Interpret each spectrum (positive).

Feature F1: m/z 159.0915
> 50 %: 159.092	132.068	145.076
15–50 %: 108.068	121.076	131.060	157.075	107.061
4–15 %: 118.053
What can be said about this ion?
Ion formula C10H11N2+; adduct and structure open. tR 5.1 min.
Fragment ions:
107.061: C6H7N2+ (loss of C4H4)
131.060: C8H7N2+ (loss of C2H4)

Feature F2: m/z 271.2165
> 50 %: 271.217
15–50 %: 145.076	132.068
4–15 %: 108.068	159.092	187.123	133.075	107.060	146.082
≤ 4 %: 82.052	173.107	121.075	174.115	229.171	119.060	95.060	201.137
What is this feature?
Ion C18H27N2+, likely [M+H]+ of C18H26N2; structure open. tR 5.5 min.
Fragment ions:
95.060: C5H7N2+ (loss of C13H20)
107.060: C6H7N2+ (loss of C12H20)
119.060: C7H7N2+ (loss of C11H20)
173.107: C11H13N2+ (loss of C7H14)
187.123: C12H15N2+ (loss of C6H12)
201.137: C13H17N2+ (loss of C5H10)
229.171: C15H21N2+ (loss of C3H6)
271.217: C18H27N2+ precursor

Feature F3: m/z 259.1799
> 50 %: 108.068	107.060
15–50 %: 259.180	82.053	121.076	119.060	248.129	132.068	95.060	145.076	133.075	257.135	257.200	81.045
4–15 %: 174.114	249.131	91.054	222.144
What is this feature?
Tentative composition C16H23N2O+. tR 5.6 min.
Fragment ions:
81.045: C4H5N2+ (loss of C12H18O)
91.054: C7H7+ (loss of C9H16N2O)
95.060: C5H7N2+ (loss of C11H16O)
107.060: C6H7N2+ (loss of C10H16O)
119.060: C7H7N2+ (loss of C9H16O)
259.180: C16H23N2O+ precursor

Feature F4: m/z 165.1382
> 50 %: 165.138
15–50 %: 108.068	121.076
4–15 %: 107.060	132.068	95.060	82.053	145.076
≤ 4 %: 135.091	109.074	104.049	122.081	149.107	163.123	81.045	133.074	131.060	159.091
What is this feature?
Ion C10H17N2+, likely [M+H]+ of C10H16N2; structure open. tR 5.7 min.
Fragment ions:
81.045: C4H5N2+ (loss of C6H12)
95.060: C5H7N2+ (loss of C5H10)
107.060: C6H7N2+ (loss of C4H10)
149.107: C9H13N2+ (loss of CH4)
165.138: C10H17N2+ precursor

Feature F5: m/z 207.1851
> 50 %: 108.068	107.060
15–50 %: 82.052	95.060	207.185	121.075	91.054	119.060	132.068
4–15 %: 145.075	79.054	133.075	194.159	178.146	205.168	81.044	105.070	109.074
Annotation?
Ion formula C13H23N2+; adduct and structure open. tR 6.2 min.
Fragment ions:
79.054: C6H7+ (loss of C7H16N2)
81.044: C4H5N2+ (loss of C9H18)
91.054: C7H7+ (loss of C6H16N2)
95.060: C5H7N2+ (loss of C8H16)
105.070: C8H9+ (loss of C5H14N2)
107.060: C6H7N2+ (loss of C7H16)
207.185: C13H23N2+ precursor

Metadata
Species: Spongionella (sponge)
Study design: Marine sponges of many genera from several tropical locations were profiled by LC-MS/MS to study bromotyrosine alkaloids and their link to the microbiome. The design is observational, comparing sponge genera, with technical replicate injections per specimen.
Setting: Solomon Islands
Material: frozen sponge tissue
Method: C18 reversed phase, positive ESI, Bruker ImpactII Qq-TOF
Extract: dichloromethane-methanol (1:1)
Dataset: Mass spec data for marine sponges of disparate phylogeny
